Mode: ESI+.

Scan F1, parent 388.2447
> 10 %: m/z 388.2449 [C18H34N3O6+ precursor]	186.1127 [C9H16NO3+]	154.0865 [C8H12NO2+]	257.1864 [C13H25N2O3+]	115.0392 [C5H7O3+]
≤ 10 %: m/z 126.1279 [C8H16N+]	100.0394 [C4H6NO2+]	356.2180 [C17H30N3O5+ loss of CH4O]	225.1601 [C12H21N2O2+]	203.1394 [C9H19N2O3+]	86.0967 [C5H12N+]	209.1038	243.1698 [C12H23N2O3+]	84.0810 [C5H10N+]	338.2076 [C17H28N3O4+ loss of CH6O2]	125.0598 [C7H9O2+]	110.0714 [C5H8N3+]	129.1019	87.0441	112.0394	84.0446	114.0549	126.0914	192.0767	185.1290	181.1084	144.0655	136.0870	171.1132	274.2149	335.1125
Best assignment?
The ion is C18H34N3O6+. Confidence 0.99. Observed at 155 s.

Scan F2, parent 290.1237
> 10 %: m/z 138.0552 [C7H8NO2+]	117.0548 [C5H9O3+]	99.0442 [C5H7O2+]	144.0657 [C6H10NO3+]	126.0551 [C6H8NO2+]	85.0286 [C4H5O2+]	168.0658 [C8H10NO3+]	186.0765 [C8H12NO4+]	115.0756 [C6H11O2+]
≤ 10 %: m/z 98.0602 [C5H8NO+]	96.0445 [C5H6NO+]	84.0446 [C4H6NO+]	109.0285	158.1178	81.0337	120.0809	97.0286	127.0391	97.0650	177.0552	129.0914	86.0965	83.0495
Annotation?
The ion is C12H20NO7+. Class: Organooxygen compounds. Confidence 1.00. Observed at 149 s.

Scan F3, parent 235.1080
> 10 %: m/z 175.0868 [C10H11N2O+ loss of C2H4O2]	158.0603 [C10H8NO+ loss of C2H7NO2]	235.1082 [C12H15N2O3+ precursor]	130.0653 [C9H8N+]	217.0979 [C12H13N2O2+ loss of H2O]	157.0763 [C10H9N2+ loss of C2H6O3]
≤ 10 %: m/z 132.0445 [C8H6NO+]	218.0817 [C12H12NO3+ loss of NH3]	186.0552	94.0653	101.0597
Which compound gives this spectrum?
Ion C12H15N2O3+, likely [M+H]+ of C12H14N2O3; structure open. Confidence 0.93. Observed at 154 s.
Ranked candidates for C12H14N2O3 [M+H]+: 0.15 COC(=O)C(N)CC1C(=O)Nc2ccccc21 (in silico); 0.05 COC(=O)CC1c2ccccc2NC(=O)C1N; 0.05 COC(=O)C1CC2c3ccccc3NOC2N1; 0.05 COC(=O)C1CC2(O)c3ccccc3NC2N1; 0.70 not listed

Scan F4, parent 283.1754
> 10 %: m/z 89.0599 [C4H9O2+ (piece *CCOCCO)]	133.0861
≤ 10 %: m/z 177.1129 [C8H17O4+ (piece *CCOCCOCCOCCO)]	265.1188	86.0965	120.0808	266.1021	239.1503	238.1062	87.0444 [C4H7O2+]	195.1232 [C8H19O5+ (piece *OCCOCCOCCOCCO)]	129.1024	251.1015	84.0446	84.0814	152.0323	266.1410	99.0439	196.0968	265.1562	107.0707	109.0649	111.0803	147.0812	105.0705	152.0708	107.0855	154.0844	123.0793	111.0439	130.0864	95.0496	121.0839	144.1024
Best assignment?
Neutral formula C12H26O7 ([M+H]+); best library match Hexaethylene glycol, SMILES OCCOCCOCCOCCOCCOCCO. Belongs to Organic oxygen compounds / Organooxygen compounds. Observed at 158 s.

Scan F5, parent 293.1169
> 10 %: m/z 164.0742 [C6H14NO2S+]	104.0530 [C4H10NS+]	147.0476 [C6H11O2S+]	84.0446 [C4H6NO+]	276.0906 [C11H18NO5S+ loss of NH3]	130.0500 [C5H8NO3+]
≤ 10 %: m/z 293.1161 [C11H21N2O5S+ precursor]	116.0707 [C5H10NO2+]	261.1352	182.0814 [C9H12NO3+]	216.0690 [C9H14NO3S+ loss of C2H7NO2]	230.0844 [C10H16NO3S+ loss of CH5NO2]	87.0265 [C4H7S+]	162.0761	122.0601 [C7H8NO+]	136.0758 [C8H10NO+]	170.0637 [C8H12NOS+]	145.0318 [C6H9O2S+]	102.0552 [C4H8NO2+]	130.0866	168.0657 [C8H10NO3+]	88.0393	261.0938	275.1057 [C11H19N2O4S+ loss of H2O]	167.0819	275.1395	86.0966	120.0813
What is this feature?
Level 3: related to the [M+H]+ ion of gamma-Glutamylmethionine, CSCCC(NC(=O)CCC(N)C(=O)O)C(=O)O, with +CH2 (+14.0157 Da). Likely C11H20N2O5S, observed as [M+H]+. Reads as one more CH2 (methylated form or homolog). Observed at 160 s.

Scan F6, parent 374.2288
> 10 %: m/z 172.0970 [C8H14NO3+]	374.2291 [C17H32N3O6+ precursor]	140.0708 [C7H10NO2+]	115.0391 [C5H7O3+]
≤ 10 %: m/z 186.1126 [C9H16NO3+]	342.2027 [C16H28N3O5+ loss of CH4O]	154.0865 [C8H12NO2+]	112.0394	243.1705	324.1924	86.0966	357.2021	84.0446	356.2200	144.0660	171.1133	112.0759	100.0393
Annotation?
Ion C17H32N3O6+, likely [M+H]+ of C17H31N3O6; structure open. Confidence 1.00. Observed at 145 s.
Ranked candidates for C17H31N3O6 [M+H]+: 0.21 COC(=O)CCC(=O)NCCCCNCCCNC(=O)CCC(=O)OC (in silico); 0.79 not listed

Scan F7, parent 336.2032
> 10 %: m/z 336.2036 [C16H26N5O3+ precursor]	319.1769 [C16H23N4O3+ loss of NH3]	112.0870 [C5H10N3+]	157.1087 [C6H13N4O+]	277.1551 [C15H21N2O3+ loss of CH5N3]	276.1709 [C15H22N3O2+ loss of CH4N2O]
≤ 10 %: m/z 180.1021 [C10H14NO2+]	140.0820 [C6H10N3O+]	120.0809 [C8H10N+]	302.1501	260.1286	115.0867 [C5H11N2O+]	189.0953	259.1566	88.0759 [C4H10NO+]	174.0765	175.0794	242.1291 [C14H16N3O+ loss of C2H10N2O2]	98.0601 [C5H8NO+]	97.0761 [C5H9N2+]	188.0919	102.0552 [C4H8NO2+]	199.1231 [C13H15N2+]	200.1073 [C13H14NO+]	128.0709	115.0752	129.0741	205.1005	146.0808	121.0651	244.1464	217.1340	139.0585	147.0844	216.1500	103.0584
Identity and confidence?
Ion C16H26N5O3+, likely [M+H]+ of C16H25N5O3; structure open. Class: Carboxylic acids and derivatives. Confidence 0.95. Observed at 145 s.

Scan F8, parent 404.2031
> 10 %: m/z 243.1343 [C11H19N2O4+]	116.0708 [C5H10NO2+]	84.0446 [C4H6NO+]	229.1186 [C10H17N2O4+]	183.1131 [C9H15N2O2+]	287.1240 [C12H19N2O6+]	197.1286 [C10H17N2O2+]	98.0602 [C5H8NO+]	118.0864 [C5H12NO2+]
≤ 10 %: m/z 144.0656 [C6H10NO3+]	86.0966 [C5H12N+]	261.1446 [C11H21N2O5+]	269.1133 [C12H17N2O5+]	175.1076 [C7H15N2O3+]	227.1034 [C10H15N2O4+]	404.2086	211.1081 [C10H15N2O3+]	120.0808	218.1138	241.1190	255.0978	185.1288	184.0608	104.0707	162.0760	195.0767	237.0874	201.0871	143.0816	157.1335	209.0923	351.1096	129.1019	229.1541	215.1394	305.1351
What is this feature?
Ion C17H30N3O8+, likely [M+H]+ of C17H29N3O8; structure open. Confidence 0.99. Observed at 160 s.

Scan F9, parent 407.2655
> 10 %: m/z 161.1287 [C7H17N2O2+]	120.0809 [C8H10N+]	144.1020 [C7H14NO2+]	407.2634 [C21H35N4O4+ precursor]	219.1495 [C13H19N2O+]	84.0809 [C5H10N+]	129.1023 [C6H13N2O+]	308.1970 [C16H26N3O3+ loss of C5H9NO]	86.0966 [C5H12N+]
≤ 10 %: m/z 247.1441 [C14H19N2O2+]	172.1087 [C7H14N3O2+]	260.1968 [C12H26N3O3+]	191.1175 [C11H15N2O+]	316.2375	116.0709 [C5H10NO2+]	143.1178 [C7H15N2O+]	130.0862 [C6H12NO2+]	316.2679	122.0711 [C6H8N3+]	104.0528	136.0759 [C8H10NO+]	84.0446	205.0994	144.0656	244.1323	119.0280	182.9930	201.1253	248.8982	154.8736	129.0656	285.1251	277.0700	102.0551
Identity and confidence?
Ion C21H35N4O4+, likely [M+H]+ of C21H34N4O4; structure open. Confidence 0.99. Observed at 142 s.
Ranked candidates for C21H34N4O4 [M+H]+: 0.12 COC(=O)C(CCCCN)NC(=O)C(NC(=O)C(N)Cc1ccccc1)C(C)C (in silico); 0.88 not listed

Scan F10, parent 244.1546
> 10 %: m/z 244.1548 [C12H22NO4+ precursor]	85.0286 [C4H5O2+]	116.0707 [C5H10NO2+]	130.0500 [C5H8NO3+]	162.0763 [C6H12NO4+ loss of C6H10]	84.0446 [C4H6NO+]	185.0811 [C9H13O4+ loss of C3H9N]	145.0497 [C6H9O4+ loss of C6H13N]	83.0857 [C6H11+]
≤ 10 %: m/z 198.1490 [C11H20NO2+ loss of CH2O2]	144.0657 [C6H10NO3+]	83.0494 [C5H7O+]	163.0757 [C10H11O2+ loss of C2H11NO2]	101.0598 [C5H9O2+]	102.0550	212.0925	194.0816	144.1020	99.0442	173.0599	209.0811	191.0703	86.0965	170.1180	117.0700	184.1335	138.0552	166.0866	168.0660
What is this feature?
CAR 5:1, C12H21NO4, [M+H]+; acylcarnitine by its class-specific fragments. Observed at 159 s.

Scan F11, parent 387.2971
> 10 %: m/z 387.2992 [C19H39N4O4+ precursor]	86.0966 [C5H12N+]	161.1287 [C7H17N2O2+]	144.1021 [C7H14NO2+]	84.0810 [C5H10N+]	199.1807 [C11H23N2O+]	129.1023 [C6H13N2O+]	274.2139	328.2235	89.0711	146.1178
≤ 10 %: m/z 155.1181	274.1876	227.1754 [C12H23N2O2+]	122.0714	257.1860	175.1193	116.0704 [C5H10NO2+]	183.1136 [C9H15N2O2+]	239.1511	85.0649	143.1183 [C7H15N2O+]	112.0757	271.1769	140.0704	157.0974	256.1774	173.1292	185.0920	257.1619	130.0864 [C6H12NO2+]	227.1398 [C11H19N2O3+]	197.1308	288.2025	169.1335	256.2016 [C13H26N3O2+]
What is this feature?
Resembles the [M+H]+ spectrum of isoleucylisoleucyllysine (CCC(C)C(N)C(=O)NC(C(=O)NC(CCCCN)C(=O)O)C(C)CC, m/z 373.2809); the precursor differs by +CH2. Formula C19H38N4O4, [M+H]+. Reads as one more CH2 (methylated form or homolog). Treat the relationship as a lead only. Observed at 147 s.

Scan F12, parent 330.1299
> 10 %: m/z 166.0614 [C7H8N3O2+]	198.0876 [C8H12N3O3+]	84.0559 [C3H6N3+]
≤ 10 %: m/z 138.0665 [C6H8N3O+]	115.0392 [C5H7O3+]	100.1122 [C6H14N+]	330.1300 [C13H20N3O7+ precursor]	231.1347	128.0457	182.0816	130.0863	86.0966	294.1091	116.0708	209.1654	85.0286	180.0773	187.1444	162.0664	216.0773	183.1492	244.0712	133.0493	178.0618	110.0348	211.1447	240.0983	208.0721	214.1079
Identity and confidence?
Ion C13H20N3O7+, likely [M+H]+ of C13H19N3O7; structure open. Class: Pyrimidine nucleosides. Confidence 0.98. Observed at 148 s.
Ranked candidates for C13H19N3O7 [M+H]+: 0.12 COC(=O)CCC(=O)c1ncn(C2OC(CO)C(O)C2O)c1N (in silico); 0.88 not listed

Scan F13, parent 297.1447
> 10 %: m/z 196.0972 [C10H14NO3+]	179.0705 [C10H11O3+]	136.0759 [C8H10NO+]	297.1442 [C14H21N2O5+ precursor]	237.1238 [C12H17N2O3+ loss of C2H4O2]	137.0599 [C8H9O2+]	103.0394 [C4H7O3+]
≤ 10 %: m/z 279.1356	84.0448 [C4H6NO+]	89.0600 [C4H9O2+]	147.0438 [C9H7O2+]	119.0492 [C8H7O+]	120.0809 [C8H10N+]	101.0712 [C4H9N2O+]	86.0965 [C5H12N+]	265.1198	280.1192	192.1018	87.0446	131.0707	91.0542	133.0860	122.0713	101.0604	219.1141	247.1085	279.0859	137.0782	234.1144	84.0811	191.0698	159.0811	205.0978	261.1234	121.0648	123.0808
Identity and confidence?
Ion C14H21N2O5+, likely [M+H]+ of C14H20N2O5; structure open. Class: Carboxylic acids and derivatives. Confidence 0.97. Observed at 164 s.
Ranked candidates for C14H20N2O5 [M+H]+: 0.14 COC(=O)C(Cc1ccc(O)cc1)NC(=O)C(N)C(C)O (in silico); 0.86 not listed

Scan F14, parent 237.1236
> 10 %: m/z 166.0865 [C9H12NO2+ loss of C3H5NO]	120.0809 [C8H10N+]	237.1252 [C12H17N2O3+ precursor]
≤ 10 %: m/z 191.1181 [C11H15N2O+ loss of CH2O2]	86.0966 [C5H12N+]	136.0757	205.0970	131.0492	149.0605	179.0704	177.1038	219.1144	137.0600	196.0975
What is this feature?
Ion C12H17N2O3+, likely [M+H]+ of C12H16N2O3; structure open. Class: Carboxylic acids and derivatives. Confidence 1.00. Observed at 142 s.
Ranked candidates for C12H16N2O3 [M+H]+: 0.31 Ala-phe, CC(N)C(=O)NC(Cc1ccccc1)C(=O)O; 0.69 not listed

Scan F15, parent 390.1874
> 10 %: m/z 243.1343 [C11H19N2O4+]	116.0707 [C5H10NO2+]	197.1286 [C10H17N2O2+]	84.0446 [C4H6NO+]	102.0551 [C4H8NO2+]	183.1131 [C9H15N2O2+]	229.1186 [C10H17N2O4+]	273.1086 [C11H17N2O6+]	259.0925 [C10H15N2O6+]	86.0966 [C5H12N+]	130.0500 [C5H8NO3+]	132.1020 [C6H14NO2+]	98.0601 [C5H8NO+]
≤ 10 %: m/z 118.0864 [C5H12NO2+]	261.1451 [C11H21N2O5+]	129.0658 [C5H9N2O2+]	241.0825 [C10H13N2O5+]	255.0978 [C11H15N2O5+]	227.1028	144.0660	195.0770	390.1884 [C16H28N3O8+ precursor]	213.0876	225.1232	161.0925	184.0973	223.0716	211.1083	215.1390	327.1563	373.1619	129.1022	162.0760	155.1178	291.1196
What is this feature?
The ion is C16H28N3O8+. Confidence 1.00. Observed at 146 s.

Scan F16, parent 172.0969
> 10 %: m/z 130.0864 [C6H12NO2+ loss of C2H2O]	172.0971 [C8H14NO3+ precursor]	126.0915 [C7H12NO+ loss of CH2O2]	84.0810 [C5H10N+ loss of C3H4O3]	113.0598 [C6H9O2+ loss of C2H5NO]	95.0493 [C6H7O+ loss of C2H7NO2]
≤ 10 %: m/z 154.0864 [C8H12NO2+ loss of H2O]	112.0757 [C6H10NO+ loss of C2H4O2]	148.9774	85.0650	130.9667	154.0592	154.1222	86.0602	102.0550	101.1155	100.1122	102.0914	108.0808
Identity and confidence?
The ion is C8H14NO3+. Confidence 1.00. Observed at 144 s.

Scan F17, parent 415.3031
> 10 %: m/z 415.3032 [C19H39N6O4+ precursor]	86.0966 [C5H12N+]	199.1806 [C11H23N2O+]	172.1083 [C7H14N3O2+]	130.0864 [C6H12NO2+]	285.1924 [C13H25N4O3+]
≤ 10 %: m/z 156.1134 [C7H14N3O+]	122.0715 [C6H8N3+]	398.2763 [C19H36N5O4+ loss of NH3]	227.1757 [C12H23N2O2+]	273.1452	189.1349 [C7H17N4O2+]	281.1070	380.2667 [C19H34N5O3+ loss of H2O + NH3]	253.1114	110.0714 [C5H8N3+]	123.0792	176.0921 [C7H14NO4+]	147.1126 [C6H15N2O2+]	129.1025 [C6H13N2O+]	115.0869 [C5H11N2O+]	314.0861	302.2193 [C13H28N5O3+]	112.0871 [C5H10N3+]	124.0871 [C6H10N3+]	256.1110	115.0211	116.0705	167.0929	84.0809	201.1233	259.1284	84.0445	213.1234	260.1965	141.1022
What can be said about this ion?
Ion C19H39N6O4+, likely [M+H]+ of C19H38N6O4; structure open. Class: Polypeptides. Confidence 0.98. Observed at 161 s.

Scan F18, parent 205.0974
> 10 %: m/z 188.0708 [C11H10NO2+ loss of NH3]	146.0602 [C9H8NO+ loss of C2H5NO]	144.0810 [C10H10N+ loss of CH3NO2]
≤ 10 %: m/z 118.0652 [C8H8N+ loss of C3H5NO2]	159.0919 [C10H11N2+ loss of CH2O2]	132.0809 [C9H10N+ loss of C2H3NO2]	170.0603 [C11H8NO+ loss of H2O + NH3]	205.0978 [C11H13N2O2+ precursor]	142.0654 [C10H8N+ loss of CH5NO2]
Annotation?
Neutral formula C11H12N2O2 ([M+H]+); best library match Tryptophan, SMILES NC(Cc1c[nH]c2ccccc12)C(=O)O. Alternative with the same formula: O=C(O)CNCc1c[nH]c2ccccc12. Compound class: Organoheterocyclic compounds / Indoles and derivatives. Observed at 148 s.

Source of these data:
Organism or sample type: Pseudo-nitzschia cuspidata
MS platform: Q Exactive
Sample: method: Q Exactive; treatment: jasmonic acid
Dataset: 220420 PcuspJA EnvMetabOrbi
MassIVE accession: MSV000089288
